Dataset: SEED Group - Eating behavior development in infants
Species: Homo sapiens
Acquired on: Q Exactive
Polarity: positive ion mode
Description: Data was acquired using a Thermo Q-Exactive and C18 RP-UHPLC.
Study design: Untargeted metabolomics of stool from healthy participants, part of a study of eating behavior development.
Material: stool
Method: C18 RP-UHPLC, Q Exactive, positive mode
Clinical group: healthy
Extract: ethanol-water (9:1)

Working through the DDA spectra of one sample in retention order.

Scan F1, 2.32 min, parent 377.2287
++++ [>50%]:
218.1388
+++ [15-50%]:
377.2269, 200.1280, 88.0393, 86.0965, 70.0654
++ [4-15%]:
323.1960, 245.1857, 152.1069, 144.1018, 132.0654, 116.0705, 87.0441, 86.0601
C17H33N2O7+; most likely C17H32N2O7 as [M+H]+. No structure assigned. Class: Carboxylic acids and derivatives.
Peak formulas, by exact mass: 70.0654 C4H8N+ | 86.0601 C4H8NO+ | 86.0965 C5H12N+ | 87.0441 C4H7O2+ | 88.0393 C3H6NO2+ | 116.0705 C5H10NO2+ | 132.0654 C5H10NO3+ | 144.1018 C7H14NO2+ | 152.1069 C9H14NO+ | 200.1280 C10H18NO3+ (C7H15NO4 lost) | 218.1388 C10H20NO4+ (C7H13NO3 lost) | 245.1857 C12H25N2O3+ (C5H8O4 lost) | 323.1960 C17H27N2O4+ (3 H2O lost) | 377.2269 C17H33N2O7+ precursor

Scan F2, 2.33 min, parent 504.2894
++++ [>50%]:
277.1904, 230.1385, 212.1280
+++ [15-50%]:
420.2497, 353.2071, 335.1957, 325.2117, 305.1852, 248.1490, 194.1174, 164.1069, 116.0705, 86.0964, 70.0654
C23H42N3O9+; most likely C23H41N3O9 as [M+H]+. No structure assigned.
Peak formulas, by exact mass: 70.0654 C4H8N+ | 86.0964 C5H12N+ | 116.0705 C5H10NO2+ | 164.1069 C10H14NO+ | 194.1174 C11H16NO2+ | 212.1280 C11H18NO3+ | 230.1385 C11H20NO4+ | 248.1490 C11H22NO5+ | 277.1904 C16H25N2O2+ | 325.2117 C17H29N2O4+ (C6H13NO5 lost) | 353.2071 C18H29N2O5+ (C5H13NO4 lost) | 420.2497 C22H34N3O5+ (CH8O4 lost)

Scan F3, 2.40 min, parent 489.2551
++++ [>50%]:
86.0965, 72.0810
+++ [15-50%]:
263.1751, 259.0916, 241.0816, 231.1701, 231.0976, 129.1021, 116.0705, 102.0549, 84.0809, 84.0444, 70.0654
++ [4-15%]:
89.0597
C21H37N4O9+; most likely C21H36N4O9 as [M+H]+. No structure assigned.
Peak formulas, by exact mass: 70.0654 C4H8N+ | 72.0810 C4H10N+ | 84.0444 C4H6NO+ | 84.0809 C5H10N+ | 86.0965 C5H12N+ | 89.0597 C4H9O2+ | 102.0549 C4H8NO2+ | 116.0705 C5H10NO2+ | 129.1021 C6H13N2O+ | 231.0976 C9H15N2O5+ | 231.1701 C11H23N2O3+ | 241.0816 C10H13N2O5+ | 259.0916 C10H15N2O6+ | 263.1751 C15H23N2O2+

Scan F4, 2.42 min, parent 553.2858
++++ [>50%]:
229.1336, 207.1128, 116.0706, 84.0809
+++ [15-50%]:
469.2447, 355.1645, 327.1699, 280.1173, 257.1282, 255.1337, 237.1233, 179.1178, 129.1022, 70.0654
C26H41N4O9+; most likely C26H40N4O9 as [M+H]+. No structure assigned.
Candidates for C26H40N4O9 [M+H]+, with the chance of each: NCCCCC(NCC(=O)C(O)C(O)C(O)CO)C(=O)NC(Cc1ccccc1)C(=O)N1CCCC1C(=O)O (in silico): 13% | NC(CCCCNCC(=O)C(O)C(O)C(O)CO)C(=O)NC(Cc1ccccc1)C(=O)N1CCCC1C(=O)O (in silico): 3% | something else: 84%
Peak formulas, by exact mass: 70.0654 C4H8N+ | 84.0809 C5H10N+ | 116.0706 C5H10NO2+ | 129.1022 C6H13N2O+ | 179.1178 C10H15N2O+ | 207.1128 C11H15N2O2+ | 229.1336 C14H17N2O+ | 237.1233 C12H17N2O3+ | 255.1337 C12H19N2O4+ | 257.1282 C15H17N2O2+ | 280.1173 C14H18NO5+ | 327.1699 C19H23N2O3+

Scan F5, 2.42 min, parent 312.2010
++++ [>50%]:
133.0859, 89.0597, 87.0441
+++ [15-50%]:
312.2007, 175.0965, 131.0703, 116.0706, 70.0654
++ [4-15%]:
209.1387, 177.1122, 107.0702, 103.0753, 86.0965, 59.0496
Composition C13H30NO7+; not identified further.
Peak formulas, by exact mass: 59.0496 C3H7O+ | 87.0441 C4H7O2+ | 89.0597 C4H9O2+ | 103.0753 C5H11O2+ | 107.0702 C4H11O3+ | 131.0703 C6H11O3+ (C7H19NO4 lost) | 177.1122 C8H17O4+ (C5H13NO3 lost) | 209.1387 C9H21O5+ (C4H9NO2 lost) | 312.2007 C13H30NO7+ precursor

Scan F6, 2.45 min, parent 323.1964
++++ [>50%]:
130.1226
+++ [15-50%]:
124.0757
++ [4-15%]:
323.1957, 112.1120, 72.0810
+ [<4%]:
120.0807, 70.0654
Composition C17H27N2O4+; not identified further.
Peak formulas, by exact mass: 72.0810 C4H10N+ | 112.1120 C7H14N+ | 124.0757 C7H10NO+ (C10H17NO3 lost) | 130.1226 C7H16NO+ (C10H11NO3 lost) | 323.1957 C17H27N2O4+ precursor

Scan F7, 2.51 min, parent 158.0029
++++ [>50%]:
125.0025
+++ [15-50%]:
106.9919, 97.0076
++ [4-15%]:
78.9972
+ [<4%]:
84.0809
No confident match or formula.

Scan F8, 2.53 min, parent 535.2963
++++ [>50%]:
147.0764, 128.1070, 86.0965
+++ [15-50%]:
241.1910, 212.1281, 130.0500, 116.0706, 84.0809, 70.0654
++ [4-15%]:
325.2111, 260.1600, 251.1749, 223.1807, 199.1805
C23H43N4O10+; most likely C23H42N4O10 as [M+H]+. No structure assigned.
Peak formulas, by exact mass: 70.0654 C4H8N+ | 84.0809 C5H10N+ | 86.0965 C5H12N+ | 116.0706 C5H10NO2+ | 128.1070 C7H14NO+ | 130.0500 C5H8NO3+ | 147.0764 C5H11N2O3+ | 199.1805 C11H23N2O+ | 212.1281 C11H18NO3+ | 223.1807 C13H23N2O+ | 241.1910 C13H25N2O2+ | 251.1749 C14H23N2O2+ | 260.1600 C11H22N3O4+ | 325.2111 C17H29N2O4+

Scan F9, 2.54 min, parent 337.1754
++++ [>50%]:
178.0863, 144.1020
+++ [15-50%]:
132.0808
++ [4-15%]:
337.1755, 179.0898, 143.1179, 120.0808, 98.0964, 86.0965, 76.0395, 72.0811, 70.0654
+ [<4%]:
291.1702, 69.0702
C17H25N2O5+; most likely C17H24N2O5 as [M+H]+. No structure assigned.
Candidates for C17H24N2O5 [M+H]+, with the chance of each: CC(C)CC(NC(=O)C(Cc1ccccc1)NCC(=O)O)C(=O)O: 23% | CCC(C)C(NC(=O)C(Cc1ccccc1)NCC(=O)O)C(=O)O (in silico): 9% | something else: 68%
Peak formulas, by exact mass: 70.0654 C4H8N+ | 72.0811 C4H10N+ | 76.0395 C2H6NO2+ | 86.0965 C5H12N+ | 98.0964 C6H12N+ | 120.0808 C8H10N+ | 132.0808 C9H10N+ | 143.1179 C7H15N2O+ (C10H10O4 lost) | 144.1020 C7H14NO2+ (C10H11NO3 lost) | 178.0863 C10H12NO2+ (C7H13NO3 lost) | 337.1755 C17H25N2O5+ precursor

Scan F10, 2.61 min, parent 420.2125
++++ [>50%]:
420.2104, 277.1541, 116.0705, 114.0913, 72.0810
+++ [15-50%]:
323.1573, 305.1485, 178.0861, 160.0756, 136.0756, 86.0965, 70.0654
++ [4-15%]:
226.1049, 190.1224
C21H30N3O6+; most likely C21H29N3O6 as [M+H]+. No structure assigned.
Peak formulas, by exact mass: 70.0654 C4H8N+ | 72.0810 C4H10N+ | 86.0965 C5H12N+ | 114.0913 C6H12NO+ | 116.0705 C5H10NO2+ | 136.0756 C8H10NO+ | 160.0756 C10H10NO+ | 178.0861 C10H12NO2+ | 190.1224 C12H16NO+ | 277.1541 C15H21N2O3+ (C6H9NO3 lost) | 305.1485 C16H21N2O4+ (C5H9NO2 lost) | 420.2104 C21H30N3O6+ precursor

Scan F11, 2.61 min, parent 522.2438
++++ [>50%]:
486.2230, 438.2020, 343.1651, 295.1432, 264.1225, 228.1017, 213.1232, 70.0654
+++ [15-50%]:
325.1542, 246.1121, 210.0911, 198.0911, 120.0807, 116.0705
C25H36N3O9+; most likely C25H35N3O9 as [M+H]+. No structure assigned. Class: Carboxylic acids and derivatives.
Candidates for C25H35N3O9 [M+H]+, with the chance of each: O=C(CNC(Cc1ccccc1)C(=O)N1CCCC1C(=O)N1CCCC1C(=O)O)C(O)C(O)C(O)CO (in silico): 14% | O=C(O)C1CCCN1C(=O)C1CCCN1C(=O)C(Cc1ccccc1)NCC1(O)OC(CO)C(O)C1O (in silico): 4% | something else: 82%
Peak formulas, by exact mass: 70.0654 C4H8N+ | 116.0705 C5H10NO2+ | 120.0807 C8H10N+ | 198.0911 C13H12NO+ | 210.0911 C14H12NO+ | 213.1232 C10H17N2O3+ | 228.1017 C14H14NO2+ | 246.1121 C14H16NO3+ | 264.1225 C14H18NO4+ | 295.1432 C18H19N2O2+ | 325.1542 C19H21N2O3+ (C6H15NO6 lost) | 343.1651 C19H23N2O4+ (C6H13NO5 lost) | 438.2020 C24H28N3O5+ (CH8O4 lost) | 486.2230 C25H32N3O7+ (2 H2O lost)

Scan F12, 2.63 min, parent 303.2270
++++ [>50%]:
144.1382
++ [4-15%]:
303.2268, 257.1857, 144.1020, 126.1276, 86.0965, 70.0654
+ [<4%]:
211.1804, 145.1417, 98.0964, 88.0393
C15H31N2O4+; most likely C15H30N2O4 as [M+H]+. No structure assigned. Class: Carboxylic acids and derivatives.
Peak formulas, by exact mass: 70.0654 C4H8N+ | 86.0965 C5H12N+ | 126.1276 C8H16N+ (C7H15NO4 lost) | 144.1020 C7H14NO2+ (C8H17NO2 lost) | 144.1382 C8H18NO+ (C7H13NO3 lost) | 257.1857 C13H25N2O3+ (C2H6O lost) | 303.2268 C15H31N2O4+ precursor

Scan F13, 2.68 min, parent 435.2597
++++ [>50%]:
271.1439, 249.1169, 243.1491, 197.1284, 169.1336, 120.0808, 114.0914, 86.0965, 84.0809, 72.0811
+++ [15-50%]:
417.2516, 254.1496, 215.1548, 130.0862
C22H35N4O5+; most likely C22H34N4O5 as [M+H]+. No structure assigned.
Peak formulas, by exact mass: 72.0811 C4H10N+ | 84.0809 C5H10N+ | 86.0965 C5H12N+ | 114.0914 C6H12NO+ | 120.0808 C8H10N+ | 130.0862 C6H12NO2+ | 169.1336 C9H17N2O+ | 197.1284 C10H17N2O2+ | 215.1548 C14H19N2+ | 243.1491 C15H19N2O+ (C7H16N2O4 lost) | 254.1496 C12H20N3O3+ (C10H15NO2 lost) | 271.1439 C16H19N2O2+ (C6H16N2O3 lost)

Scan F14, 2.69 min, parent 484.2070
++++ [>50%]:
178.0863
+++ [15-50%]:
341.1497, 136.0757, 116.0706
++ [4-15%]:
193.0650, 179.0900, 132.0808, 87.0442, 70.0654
C25H30N3O7+; most likely C25H29N3O7 as [M+H]+. No structure assigned.
Peak formulas, by exact mass: 70.0654 C4H8N+ | 87.0442 C4H7O2+ | 116.0706 C5H10NO2+ | 132.0808 C9H10N+ | 136.0757 C8H10NO+ | 178.0863 C10H12NO2+ | 193.0650 C14H9O+ | 341.1497 C19H21N2O4+ (C6H9NO3 lost)

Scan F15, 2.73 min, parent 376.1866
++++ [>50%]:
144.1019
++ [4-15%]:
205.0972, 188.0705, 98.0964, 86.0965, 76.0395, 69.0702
C19H26N3O5+; most likely C19H25N3O5 as [M+H]+. No structure assigned. Class: Carboxylic acids and derivatives.
Candidates for C19H25N3O5 [M+H]+, with the chance of each: CCC(C)C(NCC(=O)O)C(=O)NC(Cc1c[nH]c2ccccc12)C(=O)O (in silico): 12% | something else: 88%
Peak formulas, by exact mass: 69.0702 C5H9+ | 76.0395 C2H6NO2+ | 86.0965 C5H12N+ | 98.0964 C6H12N+ | 144.1019 C7H14NO2+ | 188.0705 C11H10NO2+ (C8H16N2O3 lost) | 205.0972 C11H13N2O2+ (C8H13NO3 lost)

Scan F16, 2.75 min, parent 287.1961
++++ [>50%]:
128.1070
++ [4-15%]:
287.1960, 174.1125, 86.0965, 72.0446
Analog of ValylIsoleucine (CCC(C)C(NC(=O)C(N)C(C)C)C(=O)O); mass difference +56.0262, +C3H4O. Formula C14H26N2O4, [M+H]+. Treat the relationship as a lead only.
Peak formulas, by exact mass: 86.0965 C5H12N+ | 128.1070 C7H14NO+ (C7H13NO3 lost) | 287.1960 C14H27N2O4+ precursor

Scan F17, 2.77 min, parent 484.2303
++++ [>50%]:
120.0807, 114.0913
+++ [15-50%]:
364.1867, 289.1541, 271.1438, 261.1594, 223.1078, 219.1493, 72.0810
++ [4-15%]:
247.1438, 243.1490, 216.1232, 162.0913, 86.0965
C22H34N3O9+; most likely C22H33N3O9 as [M+H]+. No structure assigned.
Candidates for C22H33N3O9 [M+H]+, with the chance of each: CC(C)C(NC1OC(CO)C(O)C(O)C1O)C(=O)NC(Cc1ccccc1)C(=O)NCC(=O)O (in silico): 13% | something else: 87%
Peak formulas, by exact mass: 72.0810 C4H10N+ | 86.0965 C5H12N+ | 114.0913 C6H12NO+ | 120.0807 C8H10N+ | 162.0913 C10H12NO+ | 216.1232 C10H18NO4+ | 219.1493 C13H19N2O+ | 223.1078 C11H15N2O3+ | 243.1490 C15H19N2O+ | 247.1438 C14H19N2O2+ | 261.1594 C15H21N2O2+ | 271.1438 C16H19N2O2+ | 289.1541 C16H21N2O3+ (C6H13NO6 lost) | 364.1867 C18H26N3O5+ (C4H8O4 lost)

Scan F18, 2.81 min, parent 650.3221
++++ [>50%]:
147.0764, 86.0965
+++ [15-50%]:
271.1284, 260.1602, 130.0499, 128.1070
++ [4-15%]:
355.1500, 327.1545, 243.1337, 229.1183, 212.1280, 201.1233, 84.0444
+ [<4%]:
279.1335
C27H48N5O13+; most likely C27H47N5O13 as [M+H]+. No structure assigned. Class: Carboxylic acids and derivatives.
Peak formulas, by exact mass: 84.0444 C4H6NO+ | 86.0965 C5H12N+ | 128.1070 C7H14NO+ | 130.0499 C5H8NO3+ | 147.0764 C5H11N2O3+ | 201.1233 C9H17N2O3+ | 212.1280 C11H18NO3+ | 229.1183 C10H17N2O4+ | 243.1337 C11H19N2O4+ | 260.1602 C11H22N3O4+ | 271.1284 C12H19N2O5+ | 327.1545 C15H23N2O6+ | 355.1500 C16H23N2O7+

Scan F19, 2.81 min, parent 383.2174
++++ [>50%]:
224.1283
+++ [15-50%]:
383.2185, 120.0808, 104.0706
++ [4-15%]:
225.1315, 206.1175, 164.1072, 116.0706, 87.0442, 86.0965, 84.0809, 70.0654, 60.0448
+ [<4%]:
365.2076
C19H31N2O6+; most likely C19H30N2O6 as [M+H]+. No structure assigned.
Candidates for C19H30N2O6 [M+H]+, with the chance of each: CC(C)CC(NC(=O)C(Cc1ccccc1)NCC(O)C(O)CO)C(=O)O (in silico): 14% | CCC(C)C(NC(=O)C(Cc1ccccc1)NCC(O)C(O)CO)C(=O)O (in silico): 3% | something else: 83%
Peak formulas, by exact mass: 60.0448 C2H6NO+ | 70.0654 C4H8N+ | 84.0809 C5H10N+ | 86.0965 C5H12N+ | 87.0442 C4H7O2+ | 104.0706 C4H10NO2+ | 116.0706 C5H10NO2+ | 120.0808 C8H10N+ | 164.1072 C10H14NO+ | 206.1175 C12H16NO2+ (C7H15NO4 lost) | 224.1283 C12H18NO3+ (C7H13NO3 lost) | 383.2185 C19H31N2O6+ precursor

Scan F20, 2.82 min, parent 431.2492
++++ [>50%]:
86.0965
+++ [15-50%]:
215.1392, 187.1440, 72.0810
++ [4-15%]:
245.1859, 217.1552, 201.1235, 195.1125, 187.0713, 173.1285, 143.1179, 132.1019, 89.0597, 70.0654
C19H35N4O7+; most likely C19H34N4O7 as [M+H]+. No structure assigned.
Peak formulas, by exact mass: 70.0654 C4H8N+ | 72.0810 C4H10N+ | 86.0965 C5H12N+ | 89.0597 C4H9O2+ | 132.1019 C6H14NO2+ | 143.1179 C7H15N2O+ | 173.1285 C8H17N2O2+ | 187.0713 C7H11N2O4+ | 187.1440 C9H19N2O2+ | 195.1125 C10H15N2O2+ | 201.1235 C9H17N2O3+ | 215.1392 C10H19N2O3+ | 217.1552 C10H21N2O3+ | 245.1859 C12H25N2O3+ (C7H10N2O4 lost)

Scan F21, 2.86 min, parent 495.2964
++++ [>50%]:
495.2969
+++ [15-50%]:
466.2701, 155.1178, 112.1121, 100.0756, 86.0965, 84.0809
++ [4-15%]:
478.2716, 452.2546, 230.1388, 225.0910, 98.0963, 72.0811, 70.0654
Composition C28H39N4O4+; not identified further.
Peak formulas, by exact mass: 70.0654 C4H8N+ | 72.0811 C4H10N+ | 84.0809 C5H10N+ | 86.0965 C5H12N+ | 98.0963 C6H12N+ | 100.0756 C5H10NO+ | 112.1121 C7H14N+ | 155.1178 C8H15N2O+ | 225.0910 C15H13O2+ | 230.1388 C11H20NO4+ | 452.2546 C26H34N3O4+ (C2H5N lost) | 466.2701 C27H36N3O4+ (CH3N lost) | 478.2716 C28H36N3O4+ (NH3 lost) | 495.2969 C28H39N4O4+ precursor

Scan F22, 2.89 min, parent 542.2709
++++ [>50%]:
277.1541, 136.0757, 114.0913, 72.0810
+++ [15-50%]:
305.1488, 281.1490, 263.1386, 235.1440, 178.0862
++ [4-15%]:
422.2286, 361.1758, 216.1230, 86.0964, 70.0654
C25H40N3O10+; most likely C25H39N3O10 as [M+H]+. No structure assigned.
Candidates for C25H39N3O10 [M+H]+, with the chance of each: CC(C)C(NC(=O)C(Cc1ccc(O)cc1)NC(=O)C(NC1OC(CO)C(O)C(O)C1O)C(C)C)C(=O)O (in silico): 15% | something else: 85%
Peak formulas, by exact mass: 70.0654 C4H8N+ | 72.0810 C4H10N+ | 86.0964 C5H12N+ | 114.0913 C6H12NO+ | 136.0757 C8H10NO+ | 178.0862 C10H12NO2+ | 216.1230 C10H18NO4+ | 235.1440 C13H19N2O2+ | 263.1386 C14H19N2O3+ | 277.1541 C15H21N2O3+ | 281.1490 C14H21N2O4+ | 305.1488 C16H21N2O4+ | 361.1758 C19H25N2O5+ (C6H15NO5 lost) | 422.2286 C21H32N3O6+ (C4H8O4 lost)

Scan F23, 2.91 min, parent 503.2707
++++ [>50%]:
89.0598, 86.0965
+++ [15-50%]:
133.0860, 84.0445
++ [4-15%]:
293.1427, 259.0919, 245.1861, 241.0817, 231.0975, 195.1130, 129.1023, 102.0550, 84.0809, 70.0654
C22H39N4O9+; most likely C22H38N4O9 as [M+H]+. No structure assigned.
Peak formulas, by exact mass: 70.0654 C4H8N+ | 84.0445 C4H6NO+ | 84.0809 C5H10N+ | 86.0965 C5H12N+ | 89.0598 C4H9O2+ | 102.0550 C4H8NO2+ | 129.1023 C6H13N2O+ | 195.1130 C10H15N2O2+ | 231.0975 C9H15N2O5+ | 241.0817 C10H13N2O5+ | 245.1861 C12H25N2O3+ | 259.0919 C10H15N2O6+

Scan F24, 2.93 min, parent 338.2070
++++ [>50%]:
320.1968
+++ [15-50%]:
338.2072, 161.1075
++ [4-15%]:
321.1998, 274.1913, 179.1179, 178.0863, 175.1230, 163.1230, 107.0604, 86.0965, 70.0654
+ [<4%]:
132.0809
C17H28N3O4+; most likely C17H27N3O4 as [M+H]+. No structure assigned.
Peak formulas, by exact mass: 70.0654 C4H8N+ | 86.0965 C5H12N+ | 107.0604 C6H7N2+ | 161.1075 C10H13N2+ (C7H15NO4 lost) | 163.1230 C10H15N2+ (C7H13NO4 lost) | 175.1230 C11H15N2+ (C6H13NO4 lost) | 178.0863 C10H12NO2+ (C7H16N2O2 lost) | 179.1179 C10H15N2O+ (C7H13NO3 lost) | 274.1913 C16H24N3O+ (CH2O2 + H2O lost) | 320.1968 C17H26N3O3+ (H2O lost) | 338.2072 C17H28N3O4+ precursor

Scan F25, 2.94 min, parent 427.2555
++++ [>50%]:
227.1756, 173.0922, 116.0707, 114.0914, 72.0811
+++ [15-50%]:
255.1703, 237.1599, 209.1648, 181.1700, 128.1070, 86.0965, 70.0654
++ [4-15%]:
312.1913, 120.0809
C20H35N4O6+; most likely C20H34N4O6 as [M+H]+. No structure assigned.
Peak formulas, by exact mass: 70.0654 C4H8N+ | 72.0811 C4H10N+ | 86.0965 C5H12N+ | 114.0914 C6H12NO+ | 116.0707 C5H10NO2+ | 120.0809 C8H10N+ | 128.1070 C7H14NO+ | 173.0922 C7H13N2O3+ | 181.1700 C11H21N2+ | 209.1648 C12H21N2O+ | 227.1756 C12H23N2O2+ | 237.1599 C13H21N2O2+ (C7H14N2O4 lost) | 255.1703 C13H23N2O3+ (C7H12N2O3 lost) | 312.1913 C15H26N3O4+ (C5H9NO2 lost)

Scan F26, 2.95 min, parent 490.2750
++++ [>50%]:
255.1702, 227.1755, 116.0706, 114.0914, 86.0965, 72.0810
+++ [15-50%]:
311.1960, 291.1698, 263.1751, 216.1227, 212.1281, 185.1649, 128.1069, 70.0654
C22H40N3O9+; most likely C22H39N3O9 as [M+H]+. No structure assigned.
Peak formulas, by exact mass: 70.0654 C4H8N+ | 72.0810 C4H10N+ | 86.0965 C5H12N+ | 114.0914 C6H12NO+ | 116.0706 C5H10NO2+ | 128.1069 C7H14NO+ | 185.1649 C10H21N2O+ | 212.1281 C11H18NO3+ | 216.1227 C10H18NO4+ | 227.1755 C12H23N2O2+ | 255.1702 C13H23N2O3+ | 263.1751 C15H23N2O2+ | 311.1960 C16H27N2O4+ (C6H13NO5 lost)

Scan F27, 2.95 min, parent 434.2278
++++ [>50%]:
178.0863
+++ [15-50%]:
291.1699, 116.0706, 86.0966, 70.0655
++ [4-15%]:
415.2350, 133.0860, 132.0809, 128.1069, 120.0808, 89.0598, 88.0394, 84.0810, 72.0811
C22H32N3O6+; most likely C22H31N3O6 as [M+H]+. No structure assigned.
Peak formulas, by exact mass: 70.0655 C4H8N+ | 72.0811 C4H10N+ | 84.0810 C5H10N+ | 86.0966 C5H12N+ | 88.0394 C3H6NO2+ | 116.0706 C5H10NO2+ | 120.0808 C8H10N+ | 128.1069 C7H14NO+ | 132.0809 C9H10N+ | 178.0863 C10H12NO2+ | 291.1699 C16H23N2O3+ (C6H9NO3 lost)

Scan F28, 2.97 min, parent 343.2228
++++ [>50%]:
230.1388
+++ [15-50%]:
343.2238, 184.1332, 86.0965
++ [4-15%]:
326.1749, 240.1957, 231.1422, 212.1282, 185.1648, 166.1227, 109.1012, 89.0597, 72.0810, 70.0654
C17H31N2O5+; most likely C17H30N2O5 as [M+H]+. No structure assigned.
Peak formulas, by exact mass: 70.0654 C4H8N+ | 72.0810 C4H10N+ | 86.0965 C5H12N+ | 109.1012 C8H13+ | 166.1227 C10H16NO+ (C7H15NO4 lost) | 184.1332 C10H18NO2+ (C7H13NO3 lost) | 185.1648 C10H21N2O+ (C7H10O4 lost) | 212.1282 C11H18NO3+ (C6H13NO2 lost) | 230.1388 C11H20NO4+ (C6H11NO lost) | 240.1957 C14H26NO2+ (C3H5NO3 lost) | 343.2238 C17H31N2O5+ precursor

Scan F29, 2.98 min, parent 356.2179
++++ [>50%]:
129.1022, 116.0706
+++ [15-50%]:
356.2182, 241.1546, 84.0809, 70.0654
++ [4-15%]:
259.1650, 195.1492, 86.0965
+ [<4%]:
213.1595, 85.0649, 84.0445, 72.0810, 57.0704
C17H30N3O5+; most likely C17H29N3O5 as [M+H]+. No structure assigned. Class: Carboxylic acids and derivatives.
Peak formulas, by exact mass: 70.0654 C4H8N+ | 84.0809 C5H10N+ | 86.0965 C5H12N+ | 116.0706 C5H10NO2+ | 129.1022 C6H13N2O+ | 195.1492 C11H19N2O+ (C6H11NO4 lost) | 241.1546 C12H21N2O3+ (C5H9NO2 lost) | 259.1650 C12H23N2O4+ (C5H7NO lost) | 356.2182 C17H30N3O5+ precursor

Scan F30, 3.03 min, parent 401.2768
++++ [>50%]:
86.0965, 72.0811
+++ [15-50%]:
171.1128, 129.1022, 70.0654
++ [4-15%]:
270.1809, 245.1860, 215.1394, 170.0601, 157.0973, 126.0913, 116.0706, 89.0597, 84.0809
C19H37N4O5+; most likely C19H36N4O5 as [M+H]+. No structure assigned.
Peak formulas, by exact mass: 70.0654 C4H8N+ | 72.0811 C4H10N+ | 84.0809 C5H10N+ | 86.0965 C5H12N+ | 116.0706 C5H10NO2+ | 126.0913 C7H12NO+ | 129.1022 C6H13N2O+ | 157.0973 C7H13N2O2+ | 170.0601 C11H8NO+ | 171.1128 C8H15N2O2+ | 215.1394 C10H19N2O3+ (C9H18N2O2 lost) | 245.1860 C12H25N2O3+ (C7H12N2O2 lost) | 270.1809 C13H24N3O3+ (C6H13NO2 lost)

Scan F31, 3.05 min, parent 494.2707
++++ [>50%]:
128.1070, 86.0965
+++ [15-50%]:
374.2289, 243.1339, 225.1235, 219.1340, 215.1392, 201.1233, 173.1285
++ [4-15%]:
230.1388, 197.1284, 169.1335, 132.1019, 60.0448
C21H40N3O10+; most likely C21H39N3O10 as [M+H]+. No structure assigned.
Peak formulas, by exact mass: 60.0448 C2H6NO+ | 86.0965 C5H12N+ | 128.1070 C7H14NO+ | 132.1019 C6H14NO2+ | 169.1335 C9H17N2O+ | 173.1285 C8H17N2O2+ | 197.1284 C10H17N2O2+ | 201.1233 C9H17N2O3+ | 215.1392 C10H19N2O3+ | 219.1340 C9H19N2O4+ | 225.1235 C11H17N2O3+ | 230.1388 C11H20NO4+ | 243.1339 C11H19N2O4+ | 374.2289 C17H32N3O6+ (C4H8O4 lost)

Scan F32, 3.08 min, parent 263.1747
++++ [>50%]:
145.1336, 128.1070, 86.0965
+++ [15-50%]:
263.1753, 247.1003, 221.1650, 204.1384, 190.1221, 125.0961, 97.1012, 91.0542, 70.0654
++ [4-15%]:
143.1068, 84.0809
Composition C15H23N2O2+; not identified further.
Peak formulas, by exact mass: 70.0654 C4H8N+ (C11H15NO2 lost) | 84.0809 C5H10N+ (C10H13NO2 lost) | 86.0965 C5H12N+ (C10H11NO2 lost) | 91.0542 C7H7+ (C8H16N2O2 lost) | 97.1012 C7H13+ (C8H10N2O2 lost) | 125.0961 C8H13O+ (C7H10N2O lost) | 128.1070 C7H14NO+ (C8H9NO lost) | 143.1068 C8H15O2+ (C7H8N2 lost) | 145.1336 C7H17N2O+ (C8H6O lost) | 190.1221 C12H16NO+ (C3H7NO lost) | 204.1384 C13H18NO+ (C2H5NO lost) | 221.1650 C13H21N2O+ (C2H2O lost) | 263.1753 C15H23N2O2+ precursor

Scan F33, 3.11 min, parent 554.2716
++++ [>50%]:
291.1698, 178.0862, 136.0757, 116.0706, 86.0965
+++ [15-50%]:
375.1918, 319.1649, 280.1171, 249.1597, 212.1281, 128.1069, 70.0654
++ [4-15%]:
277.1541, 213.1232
C26H40N3O10+; most likely C26H39N3O10 as [M+H]+. No structure assigned.
Peak formulas, by exact mass: 70.0654 C4H8N+ | 86.0965 C5H12N+ | 116.0706 C5H10NO2+ | 128.1069 C7H14NO+ | 136.0757 C8H10NO+ | 178.0862 C10H12NO2+ | 212.1281 C11H18NO3+ | 213.1232 C10H17N2O3+ | 249.1597 C14H21N2O2+ | 277.1541 C15H21N2O3+ | 280.1171 C14H18NO5+ | 291.1698 C16H23N2O3+ | 319.1649 C17H23N2O4+ | 375.1918 C20H27N2O5+ (C6H13NO5 lost)
